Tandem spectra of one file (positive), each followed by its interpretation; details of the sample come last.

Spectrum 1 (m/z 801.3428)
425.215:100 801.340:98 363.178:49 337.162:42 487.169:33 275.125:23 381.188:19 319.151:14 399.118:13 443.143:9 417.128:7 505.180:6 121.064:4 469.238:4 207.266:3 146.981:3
No annotation. Retention time: 8.2 min.

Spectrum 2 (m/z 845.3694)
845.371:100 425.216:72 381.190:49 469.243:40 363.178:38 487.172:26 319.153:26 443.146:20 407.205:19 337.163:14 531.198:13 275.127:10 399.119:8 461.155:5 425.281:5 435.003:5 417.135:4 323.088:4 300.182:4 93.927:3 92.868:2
Unassigned. Retention time: 8.3 min.

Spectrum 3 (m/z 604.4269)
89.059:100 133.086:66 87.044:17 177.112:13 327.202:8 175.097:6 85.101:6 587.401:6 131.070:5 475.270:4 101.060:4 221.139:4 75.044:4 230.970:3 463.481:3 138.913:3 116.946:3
C28H62NO12+; most likely C28H58O12 as [M+NH4]+. No structure assigned. Retention time: 8.3 min.
Annotated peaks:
- 85.101: C6H13+
- 87.044: C4H7O2+
- 89.059: C4H9O2+
- 131.070: C6H11O3+
- 133.086: C6H13O3+
- 175.097: C8H15O4+
- 177.112: C8H17O4+
- 327.202: C14H31O8+
- 587.401: C28H59O12+
Structure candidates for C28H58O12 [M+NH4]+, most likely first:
- CC(CO)OCC(C)OCC(C)OCC(C)OCC(C)OCC(C)OCCOCCOCCOCCOCCO (in silico) (9%)
- CC(O)COC(C)COC(C)COC(C)COC(C)COC(C)COCCOCCOCCOCCOCCO (in silico) (4%)
- other (87%)

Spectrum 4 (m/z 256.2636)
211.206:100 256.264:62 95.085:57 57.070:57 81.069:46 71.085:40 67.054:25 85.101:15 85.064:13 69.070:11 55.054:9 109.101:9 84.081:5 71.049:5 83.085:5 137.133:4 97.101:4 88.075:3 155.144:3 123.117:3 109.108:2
Ion formula C16H34NO+; adduct and structure open. Retention time: 8.3 min.
Annotated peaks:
- 55.054: C4H7+
- 57.070: C4H9+
- 67.054: C5H7+
- 69.070: C5H9+
- 71.049: C4H7O+
- 71.085: C5H11+
- 81.069: C6H9+
- 83.085: C6H11+
- 84.081: C5H10N+
- 85.064: C5H9O+
- 85.101: C6H13+
- 95.085: C7H11+
- 109.101: C8H13+
- 211.206: C14H27O+
- 256.264: precursor

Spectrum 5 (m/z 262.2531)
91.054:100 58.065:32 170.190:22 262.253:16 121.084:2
Ion formula C18H32N+; adduct and structure open. Retention time: 8.3 min.
Annotated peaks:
- 58.065: C3H8N+
- 91.054: C7H7+
- 170.190: C11H24N+
- 262.253: precursor

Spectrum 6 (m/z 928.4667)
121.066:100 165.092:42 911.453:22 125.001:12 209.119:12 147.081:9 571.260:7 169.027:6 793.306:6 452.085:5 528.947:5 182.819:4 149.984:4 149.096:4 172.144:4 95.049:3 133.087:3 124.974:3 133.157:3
Unknown. Retention time: 8.3 min.

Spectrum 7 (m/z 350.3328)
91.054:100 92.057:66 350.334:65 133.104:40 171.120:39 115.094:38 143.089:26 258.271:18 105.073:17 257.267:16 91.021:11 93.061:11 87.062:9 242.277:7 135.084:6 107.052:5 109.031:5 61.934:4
Not annotated. Retention time: 8.4 min.

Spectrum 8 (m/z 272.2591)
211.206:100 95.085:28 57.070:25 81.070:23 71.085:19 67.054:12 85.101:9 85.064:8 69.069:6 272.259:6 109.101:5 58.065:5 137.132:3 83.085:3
Ion formula C16H34NO2+; adduct and structure open. Retention time: 8.4 min.
Annotated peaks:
- 57.070: C4H9+
- 58.065: C3H8N+
- 67.054: C5H7+
- 69.069: C5H9+
- 71.085: C5H11+
- 81.070: C6H9+
- 85.064: C5H9O+
- 85.101: C6H13+
- 95.085: C7H11+
- 109.101: C8H13+
- 211.206: C14H27O+
- 272.259: precursor

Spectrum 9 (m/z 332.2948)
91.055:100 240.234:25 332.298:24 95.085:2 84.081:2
Ion formula C22H38NO+; adduct and structure open. Retention time: 8.4 min.
Annotated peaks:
- 91.055: C7H7+
- 332.298: precursor

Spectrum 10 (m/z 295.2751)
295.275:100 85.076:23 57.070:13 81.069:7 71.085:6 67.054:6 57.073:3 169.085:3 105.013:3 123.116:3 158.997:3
Ion formula C18H35N2O+; adduct and structure open. Retention time: 8.5 min.
Annotated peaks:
- 57.070: C4H9+
- 67.054: C5H7+
- 71.085: C5H11+
- 81.069: C6H9+
- 85.076: C4H9N2+
- 123.116: C9H15+
- 295.275: precursor

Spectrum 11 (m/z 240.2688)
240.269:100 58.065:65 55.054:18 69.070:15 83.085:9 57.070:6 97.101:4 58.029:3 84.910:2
Ion formula C16H34N+; adduct and structure open. Retention time: 8.6 min.
Annotated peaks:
- 55.054: C4H7+
- 57.070: C4H9+
- 58.065: C3H8N+
- 69.070: C5H9+
- 83.085: C6H11+
- 97.101: C7H13+
- 240.269: precursor

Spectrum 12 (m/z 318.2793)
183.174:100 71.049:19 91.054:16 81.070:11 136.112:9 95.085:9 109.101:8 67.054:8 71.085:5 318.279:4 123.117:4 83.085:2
Ion formula C21H36NO+; adduct and structure open. Likely class: Benzene and substituted derivatives. Retention time: 8.6 min.
Annotated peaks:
- 67.054: C5H7+
- 71.049: C4H7O+
- 71.085: C5H11+
- 81.070: C6H9+
- 91.054: C7H7+
- 95.085: C7H11+
- 109.101: C8H13+
- 123.117: C9H15+
- 136.112: C9H14N+
- 183.174: C12H23O+
- 318.279: precursor

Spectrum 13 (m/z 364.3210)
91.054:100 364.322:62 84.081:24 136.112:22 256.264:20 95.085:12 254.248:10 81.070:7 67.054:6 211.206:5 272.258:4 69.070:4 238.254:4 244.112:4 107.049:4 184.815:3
Tentative composition C23H42NO2+. Retention time: 8.6 min.
Annotated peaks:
- 67.054: C5H7+
- 69.070: C5H9+
- 81.070: C6H9+
- 84.081: C5H10N+
- 91.054: C7H7+
- 95.085: C7H11+
- 136.112: C9H14N+
- 211.206: C14H27O+
- 254.248: C16H32NO+
- 256.264: C16H34NO+
- 272.258: C16H34NO2+
- 364.322: precursor

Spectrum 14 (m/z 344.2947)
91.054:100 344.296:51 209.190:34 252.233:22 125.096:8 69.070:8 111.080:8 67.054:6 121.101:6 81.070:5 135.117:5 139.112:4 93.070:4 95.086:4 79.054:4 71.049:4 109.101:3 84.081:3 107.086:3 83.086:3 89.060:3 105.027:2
Ion formula C23H38NO+; adduct and structure open. Retention time: 8.7 min.
Annotated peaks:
- 67.054: C5H7+
- 69.070: C5H9+
- 81.070: C6H9+
- 91.054: C7H7+
- 111.080: C7H11O+
- 121.101: C9H13+
- 125.096: C8H13O+
- 135.117: C10H15+
- 139.112: C9H15O+
- 209.190: C14H25O+
- 252.233: C16H30NO+
- 344.296: precursor

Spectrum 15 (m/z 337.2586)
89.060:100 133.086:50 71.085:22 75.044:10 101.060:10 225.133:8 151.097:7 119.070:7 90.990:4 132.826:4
C17H37O6+; most likely C17H36O6 as [M+H]+. No structure assigned. Likely class: Glycerolipids. Retention time: 8.7 min.
Annotated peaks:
- 71.085: C5H11+
- 75.044: C3H7O2+
- 89.060: C4H9O2+
- 101.060: C5H9O2+
- 119.070: C5H11O3+
- 133.086: C6H13O3+
- 151.097: C6H15O4+
- 225.133: C9H21O6+
Structure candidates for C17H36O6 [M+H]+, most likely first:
- CCCCC(CC)COCC(O)COCCOCCOCCO (in silico) (12%)
- CCCCCCCCOCC(O)COCCOCCOCCO (in silico) (6%)
- other (82%)

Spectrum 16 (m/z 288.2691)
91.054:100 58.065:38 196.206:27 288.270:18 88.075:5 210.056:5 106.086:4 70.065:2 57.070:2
Ion formula C20H34N+; adduct and structure open. Retention time: 8.7 min.
Annotated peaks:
- 58.065: C3H8N+
- 91.054: C7H7+
- 196.206: C13H26N+
- 288.270: precursor

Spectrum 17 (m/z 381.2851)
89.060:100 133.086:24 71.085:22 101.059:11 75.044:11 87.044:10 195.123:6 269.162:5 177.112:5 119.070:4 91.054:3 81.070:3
C19H41O7+; most likely C19H40O7 as [M+H]+. No structure assigned. Likely class: Glycerolipids. Retention time: 8.8 min.
Annotated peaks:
- 71.085: C5H11+
- 75.044: C3H7O2+
- 87.044: C4H7O2+
- 89.060: C4H9O2+
- 101.059: C5H9O2+
- 133.086: C6H13O3+
- 177.112: C8H17O4+
- 195.123: C8H19O5+
Structure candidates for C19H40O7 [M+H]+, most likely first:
- CCCCC(CC)COCC(O)COCCOCCOCCOCCO (in silico) (14%)
- CCCCCCCCOCC(O)COCCOCCOCCOCCO (in silico) (5%)
- other (81%)

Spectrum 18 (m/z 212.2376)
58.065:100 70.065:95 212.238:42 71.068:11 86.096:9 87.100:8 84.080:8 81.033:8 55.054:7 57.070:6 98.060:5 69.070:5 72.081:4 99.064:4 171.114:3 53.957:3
Ion formula C14H30N+; adduct and structure open. Retention time: 8.8 min.
Annotated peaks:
- 55.054: C4H7+
- 57.070: C4H9+
- 58.065: C3H8N+
- 69.070: C5H9+
- 70.065: C4H8N+
- 72.081: C4H10N+
- 84.080: C5H10N+
- 86.096: C5H12N+
- 212.238: precursor

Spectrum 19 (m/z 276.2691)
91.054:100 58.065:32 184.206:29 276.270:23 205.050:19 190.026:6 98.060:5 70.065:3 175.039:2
Ion formula C19H34N+; adduct and structure open. Likely class: Benzene and substituted derivatives. Retention time: 8.8 min.
Annotated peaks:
- 58.065: C3H8N+
- 91.054: C7H7+
- 184.206: C12H26N+
- 276.270: precursor

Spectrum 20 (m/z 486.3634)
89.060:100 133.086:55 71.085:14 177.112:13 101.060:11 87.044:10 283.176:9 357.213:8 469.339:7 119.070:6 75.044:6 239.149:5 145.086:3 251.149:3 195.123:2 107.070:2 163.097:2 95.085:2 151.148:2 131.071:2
C23H52NO9+; most likely C23H48O9 as [M+NH4]+. No structure assigned. Likely class: Glycerolipids. Retention time: 8.8 min.
Annotated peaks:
- 71.085: C5H11+
- 75.044: C3H7O2+
- 87.044: C4H7O2+
- 89.060: C4H9O2+
- 101.060: C5H9O2+
- 119.070: C5H11O3+
- 133.086: C6H13O3+
- 177.112: C8H17O4+
- 239.149: C10H23O6+
Structure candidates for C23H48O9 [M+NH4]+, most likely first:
- CCCCC(CC)COCC(O)COCCOCCOCCOCCOCCOCCO (in silico) (16%)
- CCCCCCCCOCC(O)COCCOCCOCCOCCOCCOCCO (in silico) (4%)
- other (80%)

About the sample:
Organism or sample type: Escherichia coli
Acquired on: Orbitrap ID-X
Study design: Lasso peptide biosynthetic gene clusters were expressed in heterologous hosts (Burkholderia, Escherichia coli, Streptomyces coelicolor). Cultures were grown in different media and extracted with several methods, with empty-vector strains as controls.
Sample: method: Orbitrap ID-X LC-MS/MS; extract: butanol
Title: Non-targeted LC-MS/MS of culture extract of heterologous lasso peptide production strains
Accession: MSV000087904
